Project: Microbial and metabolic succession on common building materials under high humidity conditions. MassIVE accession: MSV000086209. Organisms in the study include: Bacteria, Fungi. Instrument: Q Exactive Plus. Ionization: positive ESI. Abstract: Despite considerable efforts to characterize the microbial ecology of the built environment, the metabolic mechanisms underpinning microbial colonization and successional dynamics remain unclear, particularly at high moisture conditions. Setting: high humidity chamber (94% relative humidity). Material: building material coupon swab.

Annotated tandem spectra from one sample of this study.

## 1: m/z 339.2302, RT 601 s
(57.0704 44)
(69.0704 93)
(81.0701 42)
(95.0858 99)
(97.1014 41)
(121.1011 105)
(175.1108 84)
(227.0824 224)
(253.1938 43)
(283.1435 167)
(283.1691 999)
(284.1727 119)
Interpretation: Ion formula C23H31O2+; adduct and structure open.
Assigned peaks: 57.0704 C4H9+; 69.0704 C5H9+; 81.0701 C6H9+; 95.0858 C7H11+; 97.1014 C7H13+; 121.1011 C9H13+; 175.1108 C12H15O+ (C11H16O lost); 253.1938 C19H25+ (C4H6O2 lost); 283.1691 C19H23O2+ (C4H8 lost)

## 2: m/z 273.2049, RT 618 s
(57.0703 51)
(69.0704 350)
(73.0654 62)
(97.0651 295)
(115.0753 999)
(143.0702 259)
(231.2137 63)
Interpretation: C15H29O4+; most likely C15H28O4 as [M+H]+. No structure assigned. Class: Fatty Acyls.
Assigned peaks: 57.0703 C4H9+; 69.0704 C5H9+; 73.0654 C4H9O+; 97.0651 C6H9O+ (C9H20O3 lost); 115.0753 C6H11O2+ (C9H18O2 lost); 143.0702 C7H11O3+ (C8H18O lost)

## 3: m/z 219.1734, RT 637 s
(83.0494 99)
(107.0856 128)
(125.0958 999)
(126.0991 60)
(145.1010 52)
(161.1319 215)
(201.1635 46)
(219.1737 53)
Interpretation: C15H23O+; most likely C15H22O as [M+H]+. No structure assigned.
Chance of each structure for C15H22O [M+H]+: 0.27 Curlone, C=C1C=CC(C(C)CC(=O)C=C(C)C)CC1; 0.73 not listed
Assigned peaks: 83.0494 C5H7O+ (C10H16 lost); 107.0856 C8H11+ (C7H12O lost); 125.0958 C8H13O+ (C7H10 lost); 145.1010 C11H13+ (C4H10O lost); 161.1319 C12H17+ (C3H6O lost); 201.1635 C15H21+ (H2O lost); 219.1737 precursor

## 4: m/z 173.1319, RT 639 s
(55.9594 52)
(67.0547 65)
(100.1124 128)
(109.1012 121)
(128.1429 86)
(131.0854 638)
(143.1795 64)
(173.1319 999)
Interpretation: Ion formula C13H17+; adduct and structure open. Possibly formed in the source.
Assigned peaks: 67.0547 C5H7+ (C8H10 lost); 109.1012 C8H13+ (C5H4 lost); 131.0854 C10H11+ (C3H6 lost); 173.1319 precursor

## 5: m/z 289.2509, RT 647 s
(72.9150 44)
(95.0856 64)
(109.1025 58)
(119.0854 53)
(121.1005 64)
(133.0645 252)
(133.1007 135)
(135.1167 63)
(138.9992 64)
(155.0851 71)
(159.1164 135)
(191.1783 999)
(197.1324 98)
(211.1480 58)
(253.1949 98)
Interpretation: Ion formula C20H33O+; adduct and structure open.
Chance of each structure: 0.13 C=C1CCC2C(C)(C)CCCC2(C)C1CC=C(CO)CCO as [M+H-H2O]+; 0.07 C=CCCC(=O)CC1C(=C)CCC2C(C)(C)CCCC12C as [M+H]+; 0.06 C=C1CCC2C(C)(CCC3C(C)(C)CCCC32C)C1C=O as [M+H]+; 0.03 C=C1CCC2C(C)(C)CCCC2(C)C1CC(O)C(C)=CCO as [M+H-H2O]+; 0.71 not listed
Assigned peaks: 95.0856 C7H11+ (C13H22O lost); 119.0854 C9H11+ (C11H22O lost); 121.1005 C9H13+ (C11H20O lost); 133.0645 C9H9O+ (C11H24 lost); 133.1007 C10H13+ (C10H20O lost); 135.1167 C10H15+ (C10H18O lost); 159.1164 C12H15+ (C8H18O lost); 191.1783 C14H23+ (C6H10O lost)

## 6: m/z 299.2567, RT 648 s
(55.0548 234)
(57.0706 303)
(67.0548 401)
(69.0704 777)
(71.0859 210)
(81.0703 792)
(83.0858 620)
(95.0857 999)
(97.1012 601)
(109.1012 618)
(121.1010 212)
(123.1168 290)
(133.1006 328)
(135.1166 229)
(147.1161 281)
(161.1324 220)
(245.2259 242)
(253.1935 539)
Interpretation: Ion formula C18H35O3+; adduct and structure open.
Assigned peaks: 55.0548 C4H7+; 57.0706 C4H9+; 67.0548 C5H7+; 69.0704 C5H9+; 71.0859 C5H11+; 81.0703 C6H9+; 83.0858 C6H11+; 95.0857 C7H11+; 97.1012 C7H13+; 109.1012 C8H13+ (C10H22O3 lost); 121.1010 C9H13+ (C9H22O3 lost); 123.1168 C9H15+ (C9H20O3 lost); 133.1006 C10H13+ (C8H22O3 lost); 135.1166 C10H15+ (C8H20O3 lost); 147.1161 C11H15+ (C7H20O3 lost); 161.1324 C12H17+ (C6H18O3 lost); 245.2259 C18H29+ (3 H2O lost)

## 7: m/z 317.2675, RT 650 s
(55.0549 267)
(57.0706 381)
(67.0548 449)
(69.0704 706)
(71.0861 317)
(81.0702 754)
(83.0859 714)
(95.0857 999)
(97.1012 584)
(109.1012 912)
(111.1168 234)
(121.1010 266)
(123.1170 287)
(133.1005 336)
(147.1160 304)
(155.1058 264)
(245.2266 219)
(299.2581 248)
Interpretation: C18H37O4+; most likely C18H36O4 as [M+H]+. No structure assigned. Class: Fatty Acyls.
Assigned peaks: 55.0549 C4H7+; 57.0706 C4H9+; 67.0548 C5H7+; 69.0704 C5H9+; 71.0861 C5H11+; 81.0702 C6H9+; 83.0859 C6H11+; 95.0857 C7H11+; 97.1012 C7H13+; 109.1012 C8H13+; 111.1168 C8H15+; 121.1010 C9H13+ (C9H24O4 lost); 123.1170 C9H15+ (C9H22O4 lost); 133.1005 C10H13+ (C8H24O4 lost); 147.1160 C11H15+ (C7H22O4 lost); 155.1058 C9H15O2+ (C9H22O2 lost); 245.2266 C18H29+ (H8O4 lost); 299.2581 C18H35O3+ (H2O lost)

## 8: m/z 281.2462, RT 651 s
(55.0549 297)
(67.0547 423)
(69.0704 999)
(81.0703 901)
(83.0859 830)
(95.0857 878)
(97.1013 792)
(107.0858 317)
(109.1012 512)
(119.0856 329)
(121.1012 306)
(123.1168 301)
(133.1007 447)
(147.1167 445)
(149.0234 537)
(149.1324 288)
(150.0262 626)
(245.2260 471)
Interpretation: Ion formula C18H33O2+; adduct and structure open. Class: Fatty Acyls.
Assigned peaks: 55.0549 C4H7+; 67.0547 C5H7+; 69.0704 C5H9+; 81.0703 C6H9+; 83.0859 C6H11+ (C12H22O2 lost); 95.0857 C7H11+ (C11H22O2 lost); 97.1013 C7H13+ (C11H20O2 lost); 107.0858 C8H11+ (C10H22O2 lost); 109.1012 C8H13+ (C10H20O2 lost); 119.0856 C9H11+ (C9H22O2 lost); 121.1012 C9H13+ (C9H20O2 lost); 123.1168 C9H15+ (C9H18O2 lost); 133.1007 C10H13+ (C8H20O2 lost); 147.1167 C11H15+ (C7H18O2 lost); 149.1324 C11H17+ (C7H16O2 lost); 245.2260 C18H29+ (2 H2O lost)

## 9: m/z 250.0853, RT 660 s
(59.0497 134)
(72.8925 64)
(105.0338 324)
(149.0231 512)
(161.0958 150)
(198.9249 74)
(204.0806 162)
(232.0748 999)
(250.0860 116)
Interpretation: C16H12NO2+; most likely C16H11NO2 as [M+H]+. No structure assigned.
Assigned peaks: 105.0338 C7H5O+ (C9H7NO lost); 204.0806 C15H10N+ (CH2O2 lost); 232.0748 C16H10NO+ (H2O lost); 250.0860 precursor

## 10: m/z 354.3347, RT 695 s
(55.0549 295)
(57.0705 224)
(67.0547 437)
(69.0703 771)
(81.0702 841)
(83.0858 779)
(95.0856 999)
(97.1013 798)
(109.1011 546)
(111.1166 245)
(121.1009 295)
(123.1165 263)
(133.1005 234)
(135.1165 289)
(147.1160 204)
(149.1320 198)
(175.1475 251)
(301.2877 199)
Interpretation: Ion formula C22H44NO2+; adduct and structure open.
Assigned peaks: 55.0549 C4H7+; 57.0705 C4H9+; 67.0547 C5H7+; 69.0703 C5H9+; 81.0702 C6H9+; 83.0858 C6H11+; 95.0856 C7H11+; 97.1013 C7H13+; 109.1011 C8H13+; 111.1166 C8H15+; 121.1009 C9H13+; 123.1165 C9H15+; 133.1005 C10H13+; 135.1165 C10H15+; 147.1160 C11H15+; 149.1320 C11H17+; 175.1475 C13H19+ (C9H25NO2 lost); 301.2877 C22H37+ (2 H2O + NH3 lost)

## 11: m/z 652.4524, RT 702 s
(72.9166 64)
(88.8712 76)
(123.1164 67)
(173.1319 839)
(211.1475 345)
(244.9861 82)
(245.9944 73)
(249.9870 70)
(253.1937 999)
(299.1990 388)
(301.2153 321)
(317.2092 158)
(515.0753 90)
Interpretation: C40H62NO6+; most likely C40H58O6 as [M+NH4]+. No structure assigned.
Assigned peaks: 123.1164 C9H15+; 173.1319 C13H17+; 211.1475 C16H19+; 253.1937 C19H25+; 299.1990 C20H27O2+; 301.2153 C20H29O2+; 317.2092 C20H29O3+

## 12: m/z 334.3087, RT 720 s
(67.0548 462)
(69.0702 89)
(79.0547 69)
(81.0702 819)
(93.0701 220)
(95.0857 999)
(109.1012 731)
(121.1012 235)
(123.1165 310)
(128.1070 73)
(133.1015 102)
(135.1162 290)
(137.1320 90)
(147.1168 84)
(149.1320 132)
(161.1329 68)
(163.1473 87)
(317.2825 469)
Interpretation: Ion formula C22H40NO+; adduct and structure open.
Assigned peaks: 67.0548 C5H7+; 69.0702 C5H9+; 79.0547 C6H7+; 81.0702 C6H9+; 93.0701 C7H9+; 95.0857 C7H11+; 109.1012 C8H13+; 121.1012 C9H13+; 123.1165 C9H15+; 128.1070 C7H14NO+; 133.1015 C10H13+; 135.1162 C10H15+ (C12H25NO lost); 137.1320 C10H17+ (C12H23NO lost); 147.1168 C11H15+ (C11H25NO lost); 149.1320 C11H17+ (C11H23NO lost); 161.1329 C12H17+ (C10H23NO lost); 163.1473 C12H19+ (C10H21NO lost); 317.2825 C22H37O+ (NH3 lost)
